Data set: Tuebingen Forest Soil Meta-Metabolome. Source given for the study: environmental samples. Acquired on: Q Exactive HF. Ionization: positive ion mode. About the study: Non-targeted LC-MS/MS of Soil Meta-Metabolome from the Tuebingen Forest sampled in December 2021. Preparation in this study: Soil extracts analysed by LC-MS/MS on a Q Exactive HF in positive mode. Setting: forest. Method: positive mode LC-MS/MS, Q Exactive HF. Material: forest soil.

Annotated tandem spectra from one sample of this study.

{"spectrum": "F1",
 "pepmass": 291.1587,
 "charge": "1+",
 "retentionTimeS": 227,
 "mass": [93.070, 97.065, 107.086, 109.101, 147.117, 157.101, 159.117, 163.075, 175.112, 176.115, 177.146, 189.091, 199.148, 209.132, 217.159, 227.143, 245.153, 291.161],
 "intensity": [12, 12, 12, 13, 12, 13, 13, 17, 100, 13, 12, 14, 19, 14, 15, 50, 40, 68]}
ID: Unassigned.

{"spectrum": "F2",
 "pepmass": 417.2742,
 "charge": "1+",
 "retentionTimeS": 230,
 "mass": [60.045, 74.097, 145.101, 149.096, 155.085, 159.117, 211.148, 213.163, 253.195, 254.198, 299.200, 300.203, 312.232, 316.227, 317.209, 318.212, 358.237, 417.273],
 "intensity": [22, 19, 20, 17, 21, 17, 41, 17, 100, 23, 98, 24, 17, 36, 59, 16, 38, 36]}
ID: Ion formula C24H37N2O4+; adduct and structure open. Another ion of the same compound would help confirm this. Confidence 0.97.
Annotated peaks: 417.273 C24H37N2O4+ (precursor); 358.237 C22H32NO3+ loss of C2H5NO; 316.227 C20H30NO2+; 312.232 C21H30NO+; 299.200 C20H27O2+; 253.195 C19H25+; 213.163 C16H21+; 211.148 C16H19+; 155.085 C12H11+; 149.096 C10H13O+; 74.097 C4H12N+; 60.045 C2H6NO+

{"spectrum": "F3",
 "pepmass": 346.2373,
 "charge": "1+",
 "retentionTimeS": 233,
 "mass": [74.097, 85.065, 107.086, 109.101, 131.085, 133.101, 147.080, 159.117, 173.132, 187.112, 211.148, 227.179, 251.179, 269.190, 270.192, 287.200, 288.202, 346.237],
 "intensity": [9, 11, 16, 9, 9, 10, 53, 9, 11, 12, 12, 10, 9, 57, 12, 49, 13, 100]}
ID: Ion formula C21H32NO3+; adduct and structure open. Confidence 0.99.
Annotated peaks: 346.237 C21H32NO3+ (precursor); 287.200 C19H27O2+ loss of C2H5NO; 269.190 C19H25O+ loss of C2H7NO2; 251.179 C19H23+ loss of C2H9NO3; 227.179 C17H23+; 211.148 C16H19+; 187.112 C13H15O+; 147.080 C10H11O+; 109.101 C8H13+; 107.086 C8H11+; 85.065 C5H9O+; 74.097 C4H12N+

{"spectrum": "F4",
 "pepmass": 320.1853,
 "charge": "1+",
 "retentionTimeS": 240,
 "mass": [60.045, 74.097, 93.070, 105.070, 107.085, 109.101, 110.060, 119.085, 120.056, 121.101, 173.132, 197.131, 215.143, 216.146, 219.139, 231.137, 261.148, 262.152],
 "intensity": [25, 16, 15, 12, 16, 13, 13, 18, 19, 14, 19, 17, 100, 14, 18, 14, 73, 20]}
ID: Ion formula C18H26NO4+; adduct and structure open. Confidence 0.98.
Annotated peaks: 261.148 C16H21O3+ loss of C2H5NO; 219.139 C14H19O2+; 215.143 C15H19O+; 119.085 C9H11+; 110.060 C6H8NO+; 109.101 C8H13+; 107.085 C8H11+; 105.070 C8H9+; 93.070 C7H9+; 74.097 C4H12N+; 60.045 C2H6NO+

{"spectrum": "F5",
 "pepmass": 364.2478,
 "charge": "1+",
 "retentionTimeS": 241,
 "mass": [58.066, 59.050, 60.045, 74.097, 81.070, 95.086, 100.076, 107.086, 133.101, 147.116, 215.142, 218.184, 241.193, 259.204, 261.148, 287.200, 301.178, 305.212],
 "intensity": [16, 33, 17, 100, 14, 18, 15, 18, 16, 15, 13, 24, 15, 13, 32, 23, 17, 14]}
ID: Ion formula C21H34NO4+; adduct and structure open. Confidence 0.99.
Annotated peaks: 305.212 C19H29O3+ loss of C2H5NO; 261.148 C16H21O3+; 215.142 C15H19O+; 107.086 C8H11+; 95.086 C7H11+; 81.070 C6H9+; 59.050 C3H7O+

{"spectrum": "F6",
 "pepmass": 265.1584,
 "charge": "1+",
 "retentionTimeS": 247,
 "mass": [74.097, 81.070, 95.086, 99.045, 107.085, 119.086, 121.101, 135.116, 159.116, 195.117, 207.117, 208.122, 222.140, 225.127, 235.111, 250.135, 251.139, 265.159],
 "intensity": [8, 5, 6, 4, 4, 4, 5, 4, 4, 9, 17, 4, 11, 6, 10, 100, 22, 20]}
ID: Tentative composition C19H21O+. Confidence 0.79.
Annotated peaks: 265.159 C19H21O+ (precursor); 250.135 C18H18O+•; 235.111 C17H15O+ loss of C2H6; 225.127 C16H17O+ loss of C3H4; 222.140 C17H18+•; 207.117 C16H15+ loss of C3H6O; 195.117 C15H15+ loss of C4H6O; 107.085 C8H11+; 95.086 C7H11+; 81.070 C6H9+

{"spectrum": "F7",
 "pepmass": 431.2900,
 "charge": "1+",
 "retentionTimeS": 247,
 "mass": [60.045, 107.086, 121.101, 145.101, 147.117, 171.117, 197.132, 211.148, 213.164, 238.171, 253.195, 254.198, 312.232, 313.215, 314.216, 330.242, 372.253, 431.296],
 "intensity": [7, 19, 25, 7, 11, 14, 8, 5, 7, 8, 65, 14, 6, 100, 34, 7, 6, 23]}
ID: Ion formula C25H39N2O4+; adduct and structure open. Another ion of the same compound would help confirm this. Confidence 0.93.
Annotated peaks: 431.296 C25H39N2O4+ (precursor); 372.253 C23H34NO3+ loss of C2H5NO; 330.242 C21H32NO2+; 313.215 C21H29O2+; 312.232 C21H30NO+; 253.195 C19H25+; 213.164 C16H21+; 211.148 C16H19+; 197.132 C15H17+; 171.117 C13H15+; 107.086 C8H11+; 60.045 C2H6NO+

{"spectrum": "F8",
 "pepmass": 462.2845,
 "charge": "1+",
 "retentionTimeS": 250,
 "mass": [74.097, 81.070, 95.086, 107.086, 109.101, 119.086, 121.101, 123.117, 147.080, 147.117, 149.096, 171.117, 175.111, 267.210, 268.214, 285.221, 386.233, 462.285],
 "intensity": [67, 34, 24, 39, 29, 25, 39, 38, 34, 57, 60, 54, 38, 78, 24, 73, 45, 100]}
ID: Ion formula C26H40NO6+; adduct and structure open. Confidence 0.99.
Annotated peaks: 462.285 C26H40NO6+ (precursor); 386.233 C23H32NO4+ loss of C3H8O2; 285.221 C20H29O+; 267.210 C20H27+; 175.111 C12H15O+; 171.117 C13H15+; 149.096 C10H13O+; 147.080 C10H11O+; 119.086 C9H11+; 109.101 C8H13+; 107.086 C8H11+; 95.086 C7H11+; 81.070 C6H9+

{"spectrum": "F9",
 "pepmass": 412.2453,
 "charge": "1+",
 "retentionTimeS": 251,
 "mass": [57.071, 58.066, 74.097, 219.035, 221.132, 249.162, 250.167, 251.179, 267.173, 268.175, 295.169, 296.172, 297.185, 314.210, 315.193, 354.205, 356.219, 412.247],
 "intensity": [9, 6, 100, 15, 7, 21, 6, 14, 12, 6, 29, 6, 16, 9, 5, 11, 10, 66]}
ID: Ion formula C23H35NNaO4+; adduct and structure open. Another ion of the same compound would help confirm this. Confidence 0.98.
Annotated peaks: 412.247 C23H35NNaO4+ (precursor); 356.219 C20H31NNaO3+ loss of C3H4O; 315.193 C18H28NaO3+ loss of C5H7NO; 297.185 C20H25O2+; 295.169 C20H23O2+; 267.173 C19H23O+; 251.179 C19H23+; 221.132 C17H17+; 74.097 C4H12N+; 58.066 C3H8N+; 57.071 C4H9+

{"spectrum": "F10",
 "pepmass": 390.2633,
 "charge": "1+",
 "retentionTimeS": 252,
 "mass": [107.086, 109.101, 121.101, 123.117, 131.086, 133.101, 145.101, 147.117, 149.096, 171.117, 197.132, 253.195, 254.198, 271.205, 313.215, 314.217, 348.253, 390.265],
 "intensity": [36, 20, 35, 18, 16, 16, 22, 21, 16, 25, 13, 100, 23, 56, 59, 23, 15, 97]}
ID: Ion formula C23H36NO4+; adduct and structure open. Confidence 0.99.
Annotated peaks: 390.265 C23H36NO4+ (precursor); 348.253 C21H34NO3+ loss of C2H2O; 313.215 C21H29O2+ loss of C2H7NO2; 271.205 C19H27O+; 253.195 C19H25+; 197.132 C15H17+; 171.117 C13H15+; 149.096 C10H13O+; 109.101 C8H13+; 107.086 C8H11+

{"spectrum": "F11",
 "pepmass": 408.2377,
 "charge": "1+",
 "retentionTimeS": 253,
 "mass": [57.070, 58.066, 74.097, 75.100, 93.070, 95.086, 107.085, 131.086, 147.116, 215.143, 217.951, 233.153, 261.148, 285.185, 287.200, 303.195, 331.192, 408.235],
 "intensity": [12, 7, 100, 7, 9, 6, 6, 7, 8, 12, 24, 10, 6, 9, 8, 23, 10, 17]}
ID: Ion formula C22H34NO6+; adduct and structure open. Confidence 1.00.
Annotated peaks: 408.235 C22H34NO6+ (precursor); 303.195 C19H27O3+; 287.200 C19H27O2+; 285.185 C19H25O2+; 261.148 C16H21O3+; 233.153 C15H21O2+; 215.143 C15H19O+; 107.085 C8H11+; 95.086 C7H11+; 93.070 C7H9+; 74.097 C4H12N+; 58.066 C3H8N+; 57.070 C4H9+

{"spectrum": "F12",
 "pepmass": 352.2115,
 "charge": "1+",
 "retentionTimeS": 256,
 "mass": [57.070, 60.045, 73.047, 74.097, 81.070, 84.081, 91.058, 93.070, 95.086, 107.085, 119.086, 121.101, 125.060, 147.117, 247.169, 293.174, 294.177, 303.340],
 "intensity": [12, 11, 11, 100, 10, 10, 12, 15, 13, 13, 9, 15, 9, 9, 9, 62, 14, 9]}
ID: Ion formula C19H30NO5+; adduct and structure open. Confidence 0.99.
Annotated peaks: 247.169 C16H23O2+; 125.060 C7H9O2+; 119.086 C9H11+; 107.085 C8H11+; 95.086 C7H11+; 93.070 C7H9+; 81.070 C6H9+; 57.070 C4H9+

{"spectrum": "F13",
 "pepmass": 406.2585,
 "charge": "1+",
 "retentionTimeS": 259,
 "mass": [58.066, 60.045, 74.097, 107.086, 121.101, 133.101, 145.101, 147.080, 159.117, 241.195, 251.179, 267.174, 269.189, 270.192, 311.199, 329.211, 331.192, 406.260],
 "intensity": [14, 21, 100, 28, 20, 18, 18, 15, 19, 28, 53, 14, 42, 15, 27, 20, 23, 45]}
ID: Ion formula C23H36NO5+; adduct and structure open. Confidence 0.99.
Annotated peaks: 406.260 C23H36NO5+ (precursor); 329.211 C21H29O3+ loss of C2H7NO2; 269.189 C19H25O+; 241.195 C18H25+; 147.080 C10H11O+; 107.086 C8H11+

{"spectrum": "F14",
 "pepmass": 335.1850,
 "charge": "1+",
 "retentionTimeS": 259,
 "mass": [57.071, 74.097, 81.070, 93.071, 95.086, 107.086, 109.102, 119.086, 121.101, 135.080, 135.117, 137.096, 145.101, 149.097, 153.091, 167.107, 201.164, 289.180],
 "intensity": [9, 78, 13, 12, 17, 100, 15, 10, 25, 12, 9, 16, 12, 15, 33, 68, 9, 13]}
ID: Ion formula C19H27O5+; adduct and structure open. Confidence 0.98.
Annotated peaks: 289.180 C18H25O3+ loss of CH2O2; 201.164 C15H21+; 167.107 C10H15O2+; 153.091 C9H13O2+; 149.097 C10H13O+; 137.096 C9H13O+; 135.080 C9H11O+; 119.086 C9H11+; 109.102 C8H13+; 107.086 C8H11+; 95.086 C7H11+; 93.071 C7H9+; 81.070 C6H9+; 57.071 C4H9+

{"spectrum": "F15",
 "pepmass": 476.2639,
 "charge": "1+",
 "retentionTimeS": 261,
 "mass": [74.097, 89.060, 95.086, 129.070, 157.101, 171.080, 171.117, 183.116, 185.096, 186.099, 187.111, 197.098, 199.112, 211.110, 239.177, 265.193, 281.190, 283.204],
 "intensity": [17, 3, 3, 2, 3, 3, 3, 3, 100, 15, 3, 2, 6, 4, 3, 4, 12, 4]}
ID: No confident match or formula.

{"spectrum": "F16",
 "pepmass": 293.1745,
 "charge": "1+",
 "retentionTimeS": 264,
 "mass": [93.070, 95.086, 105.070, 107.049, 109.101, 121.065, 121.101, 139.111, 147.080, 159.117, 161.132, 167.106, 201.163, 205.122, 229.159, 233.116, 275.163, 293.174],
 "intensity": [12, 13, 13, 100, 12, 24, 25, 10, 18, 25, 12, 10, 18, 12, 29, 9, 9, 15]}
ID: Ion C17H25O4+, likely [M+H]+ of C17H24O4; structure open. Confidence 0.94.
Structure candidates for C17H24O4 [M+H]+, most likely first: CC1(C(=O)O)CCCC2(C)C1CCC1=CC(=O)CCC12O: 33%; Aquilarabietic acid K, CC1(C(=O)O)CCCC2(C)C3CCC(=O)CC3C(=O)CC12: 3%; other: 64%
Annotated peaks: 293.174 C17H25O4+ (precursor); 233.116 C14H17O3+ loss of C3H8O; 229.159 C16H21O+ loss of CH2O2 + H2O; 205.122 C13H17O2+ loss of C4H8O2; 201.163 C15H21+ loss of C2H4O4; 167.106 C10H15O2+; 161.132 C12H17+; 147.080 C10H11O+; 139.111 C9H15O+; 121.065 C8H9O+; 109.101 C8H13+; 107.049 C7H7O+; 105.070 C8H9+; 95.086 C7H11+; 93.070 C7H9+

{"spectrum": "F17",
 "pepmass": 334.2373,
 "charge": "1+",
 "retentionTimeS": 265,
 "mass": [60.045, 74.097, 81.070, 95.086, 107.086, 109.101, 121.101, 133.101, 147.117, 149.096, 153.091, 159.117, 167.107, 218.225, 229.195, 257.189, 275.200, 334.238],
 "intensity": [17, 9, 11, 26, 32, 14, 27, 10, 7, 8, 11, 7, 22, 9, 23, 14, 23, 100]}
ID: Ion formula C20H32NO3+; adduct and structure open. Confidence 1.00.
Annotated peaks: 334.238 C20H32NO3+ (precursor); 229.195 C17H25+; 167.107 C10H15O2+; 153.091 C9H13O2+; 149.096 C10H13O+; 109.101 C8H13+; 107.086 C8H11+; 95.086 C7H11+; 81.070 C6H9+; 74.097 C4H12N+; 60.045 C2H6NO+

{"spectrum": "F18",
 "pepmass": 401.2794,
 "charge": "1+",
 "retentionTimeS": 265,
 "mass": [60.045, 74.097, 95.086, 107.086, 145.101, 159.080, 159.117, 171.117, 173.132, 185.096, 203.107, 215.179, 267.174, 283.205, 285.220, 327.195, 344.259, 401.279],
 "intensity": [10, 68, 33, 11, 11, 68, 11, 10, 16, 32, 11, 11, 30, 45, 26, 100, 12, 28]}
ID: Ion formula C24H37N2O3+; adduct and structure open. Another ion of the same compound would help confirm this. Confidence 0.95.
Annotated peaks: 401.279 C24H37N2O3+ (precursor); 344.259 C22H34NO2+ loss of C2H3NO; 327.195 C21H27O3+ loss of C3H10N2; 283.205 C20H27O+; 267.174 C19H23O+; 215.179 C16H23+; 203.107 C13H15O2+; 185.096 C13H13O+; 171.117 C13H15+; 159.080 C11H11O+; 107.086 C8H11+; 95.086 C7H11+; 74.097 C4H12N+; 60.045 C2H6NO+

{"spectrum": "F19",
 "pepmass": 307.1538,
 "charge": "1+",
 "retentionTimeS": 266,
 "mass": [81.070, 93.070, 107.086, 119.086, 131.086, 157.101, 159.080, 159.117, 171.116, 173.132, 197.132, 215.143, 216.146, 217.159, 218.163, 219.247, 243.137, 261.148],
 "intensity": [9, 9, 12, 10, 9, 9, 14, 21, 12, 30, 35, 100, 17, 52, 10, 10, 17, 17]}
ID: Ion C17H23O5+, likely [M+H]+ of C17H22O5; structure open. Confidence 0.95.
Structure candidates for C17H22O5 [M+H]+, most likely first: Tenulin, CC1CC2OC(=O)C3(C)C2C(OC3(C)O)C2(C)C(=O)C=CC12: 24%; CC1CCC23C4C(=O)OC2(C1)OC1OC(=O)C4C1(C)C3(C)C: 8%; CC12C(=O)OC3CC4C(=O)CCCC4C4(CCC1(O)OC4)C32: 5%; other: 63%
Annotated peaks: 261.148 C16H21O3+ loss of CH2O2; 243.137 C16H19O2+ loss of CH2O2 + H2O; 217.159 C15H21O+ loss of C2H2O4; 215.143 C15H19O+ loss of C2H4O4; 197.132 C15H17+; 171.116 C13H15+; 159.080 C11H11O+; 157.101 C12H13+; 119.086 C9H11+; 107.086 C8H11+; 93.070 C7H9+; 81.070 C6H9+

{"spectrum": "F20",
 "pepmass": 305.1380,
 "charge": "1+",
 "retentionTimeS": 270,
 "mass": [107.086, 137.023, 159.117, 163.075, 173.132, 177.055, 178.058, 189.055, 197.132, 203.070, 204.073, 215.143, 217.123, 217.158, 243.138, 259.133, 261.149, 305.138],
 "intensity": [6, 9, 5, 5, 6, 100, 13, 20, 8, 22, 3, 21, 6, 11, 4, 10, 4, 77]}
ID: Ion C17H21O5+, likely [M+H]+ of C17H20O5; structure open. Confidence 0.84.
Structure candidates for C17H20O5 [M+H]+, most likely first: CC1(C(=O)O)CCCC2(C)c3ccc(O)c(O)c3C(=O)CC12 (in silico): 9%; CC1(C(=O)O)CCCC2(C)c3cc(O)c(O)cc3C(=O)CC12 (in silico): 3%; other: 88%
Annotated peaks: 305.138 C17H21O5+ (precursor); 259.133 C16H19O3+ loss of CH2O2; 217.158 C15H21O+ loss of C2O4; 217.123 C14H17O2+ loss of C3H4O3; 215.143 C15H19O+ loss of C2H2O4; 203.070 C12H11O3+; 197.132 C15H17+; 189.055 C11H9O3+; 177.055 C10H9O3+; 163.075 C10H11O2+; 137.023 C7H5O3+; 107.086 C8H11+

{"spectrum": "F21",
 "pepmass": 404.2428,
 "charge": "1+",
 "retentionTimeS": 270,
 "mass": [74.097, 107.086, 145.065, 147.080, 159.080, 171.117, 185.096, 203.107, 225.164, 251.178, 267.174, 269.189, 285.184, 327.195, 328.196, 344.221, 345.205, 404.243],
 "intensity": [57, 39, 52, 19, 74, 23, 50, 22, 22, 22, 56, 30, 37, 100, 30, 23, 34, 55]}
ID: Ion formula C23H34NO5+; adduct and structure open. Confidence 0.98.
Annotated peaks: 404.243 C23H34NO5+ (precursor); 344.221 C21H30NO3+ loss of C2H4O2; 327.195 C21H27O3+ loss of C2H7NO2; 285.184 C19H25O2+; 269.189 C19H25O+; 267.174 C19H23O+; 225.164 C17H21+; 203.107 C13H15O2+; 185.096 C13H13O+; 171.117 C13H15+; 159.080 C11H11O+; 147.080 C10H11O+; 145.065 C10H9O+; 107.086 C8H11+

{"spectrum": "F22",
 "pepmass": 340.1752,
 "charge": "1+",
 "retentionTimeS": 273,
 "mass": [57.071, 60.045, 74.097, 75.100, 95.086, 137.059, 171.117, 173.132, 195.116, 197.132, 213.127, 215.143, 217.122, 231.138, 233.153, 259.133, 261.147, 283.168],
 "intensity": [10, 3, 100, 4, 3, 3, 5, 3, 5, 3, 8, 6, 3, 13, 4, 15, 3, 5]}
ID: Ion formula C17H26NO6+; adduct and structure open. Confidence 0.92.
Annotated peaks: 259.133 C16H19O3+ loss of CH7NO3; 231.138 C15H19O2+; 215.143 C15H19O+; 213.127 C15H17O+; 195.116 C15H15+; 171.117 C13H15+; 57.071 C4H9+

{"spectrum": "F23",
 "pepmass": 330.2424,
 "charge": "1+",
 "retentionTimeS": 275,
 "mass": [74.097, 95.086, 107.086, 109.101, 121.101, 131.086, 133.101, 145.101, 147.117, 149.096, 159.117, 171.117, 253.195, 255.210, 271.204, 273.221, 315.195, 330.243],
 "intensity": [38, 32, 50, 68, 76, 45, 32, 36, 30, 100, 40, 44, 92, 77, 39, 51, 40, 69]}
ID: Ion formula C21H32NO2+; adduct and structure open. Confidence 0.96.
Annotated peaks: 330.243 C21H32NO2+ (precursor); 273.221 C19H29O+ loss of C2H3NO; 255.210 C19H27+ loss of C2H5NO2; 253.195 C19H25+ loss of C2H7NO2; 171.117 C13H15+; 149.096 C10H13O+; 109.101 C8H13+; 107.086 C8H11+; 95.086 C7H11+; 74.097 C4H12N+

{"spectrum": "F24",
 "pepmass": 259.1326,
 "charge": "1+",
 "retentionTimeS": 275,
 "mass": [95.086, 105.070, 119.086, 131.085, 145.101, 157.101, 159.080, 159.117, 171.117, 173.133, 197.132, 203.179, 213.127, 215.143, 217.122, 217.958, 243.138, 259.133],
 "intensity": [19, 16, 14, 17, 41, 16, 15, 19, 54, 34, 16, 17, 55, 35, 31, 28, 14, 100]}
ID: Ion formula C16H19O3+; adduct and structure open. Confidence 0.99.
Annotated peaks: 259.133 C16H19O3+ (precursor); 217.122 C14H17O2+ loss of C2H2O; 215.143 C15H19O+ loss of CO2; 213.127 C15H17O+ loss of CH2O2; 197.132 C15H17+ loss of CH2O3; 171.117 C13H15+ loss of C3H4O3; 159.080 C11H11O+; 157.101 C12H13+; 119.086 C9H11+; 105.070 C8H9+; 95.086 C7H11+

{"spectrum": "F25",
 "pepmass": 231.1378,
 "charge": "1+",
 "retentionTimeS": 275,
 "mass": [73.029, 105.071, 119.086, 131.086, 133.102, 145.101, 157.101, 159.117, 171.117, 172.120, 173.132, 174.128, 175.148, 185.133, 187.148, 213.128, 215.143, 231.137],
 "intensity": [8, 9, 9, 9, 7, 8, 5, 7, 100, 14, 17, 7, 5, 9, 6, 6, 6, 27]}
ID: Ion formula C15H19O2+; adduct and structure open. Confidence 1.00.
Annotated peaks: 231.137 C15H19O2+ (precursor); 213.128 C15H17O+ loss of H2O; 187.148 C14H19+ loss of CO2; 185.133 C14H17+ loss of CH2O2; 175.148 C13H19+ loss of C2O2; 171.117 C13H15+ loss of C2H4O2; 157.101 C12H13+ loss of C3H6O2; 119.086 C9H11+; 105.071 C8H9+; 73.029 C3H5O2+

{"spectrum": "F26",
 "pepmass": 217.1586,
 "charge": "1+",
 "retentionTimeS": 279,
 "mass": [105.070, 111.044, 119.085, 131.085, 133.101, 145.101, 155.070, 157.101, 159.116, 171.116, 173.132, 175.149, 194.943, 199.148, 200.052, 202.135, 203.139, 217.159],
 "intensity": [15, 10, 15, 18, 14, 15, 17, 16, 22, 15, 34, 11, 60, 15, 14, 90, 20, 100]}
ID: Ion formula C15H21O+; adduct and structure open. Confidence 1.00.
Annotated peaks: 217.159 C15H21O+ (precursor); 202.135 C14H18O+•; 199.148 C15H19+ loss of H2O; 175.149 C13H19+ loss of C2H2O; 157.101 C12H13+ loss of C3H8O; 119.085 C9H11+ loss of C6H10O; 105.070 C8H9+

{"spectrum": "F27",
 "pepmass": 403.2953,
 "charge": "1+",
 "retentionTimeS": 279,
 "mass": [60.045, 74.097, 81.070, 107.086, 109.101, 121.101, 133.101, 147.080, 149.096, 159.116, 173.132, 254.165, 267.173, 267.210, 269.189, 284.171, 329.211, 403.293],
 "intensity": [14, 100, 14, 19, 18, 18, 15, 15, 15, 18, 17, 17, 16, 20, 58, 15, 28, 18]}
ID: Ion formula C24H39N2O3+; adduct and structure open. Another ion of the same compound would help confirm this. Confidence 0.97.
Annotated peaks: 403.293 C24H39N2O3+ (precursor); 329.211 C21H29O3+ loss of C3H10N2; 269.189 C19H25O+; 149.096 C10H13O+; 147.080 C10H11O+; 109.101 C8H13+; 107.086 C8H11+; 81.070 C6H9+; 74.097 C4H12N+; 60.045 C2H6NO+

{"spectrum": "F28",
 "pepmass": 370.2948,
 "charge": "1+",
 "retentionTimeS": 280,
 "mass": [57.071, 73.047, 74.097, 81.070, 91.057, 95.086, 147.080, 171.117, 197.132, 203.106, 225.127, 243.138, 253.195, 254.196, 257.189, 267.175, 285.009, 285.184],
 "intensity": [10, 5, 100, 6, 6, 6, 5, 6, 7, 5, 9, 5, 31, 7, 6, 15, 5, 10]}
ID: Ion formula C21H40NO4+; adduct and structure open. Confidence 0.99.
Annotated peaks: 253.195 C19H25+; 203.106 C13H15O2+; 197.132 C15H17+; 171.117 C13H15+; 147.080 C10H11O+; 95.086 C7H11+; 81.070 C6H9+; 57.071 C4H9+

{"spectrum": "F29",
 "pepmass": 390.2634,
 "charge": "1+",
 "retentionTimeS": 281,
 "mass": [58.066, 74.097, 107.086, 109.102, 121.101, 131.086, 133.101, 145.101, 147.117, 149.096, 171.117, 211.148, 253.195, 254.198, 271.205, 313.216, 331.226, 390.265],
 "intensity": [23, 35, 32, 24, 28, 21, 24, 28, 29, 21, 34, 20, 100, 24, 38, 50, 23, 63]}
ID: Ion formula C23H36NO4+; adduct and structure open. Confidence 0.99.
Annotated peaks: 390.265 C23H36NO4+ (precursor); 313.216 C21H29O2+ loss of C2H7NO2; 271.205 C19H27O+; 253.195 C19H25+; 211.148 C16H19+; 171.117 C13H15+; 149.096 C10H13O+; 109.102 C8H13+; 107.086 C8H11+; 74.097 C4H12N+; 58.066 C3H8N+
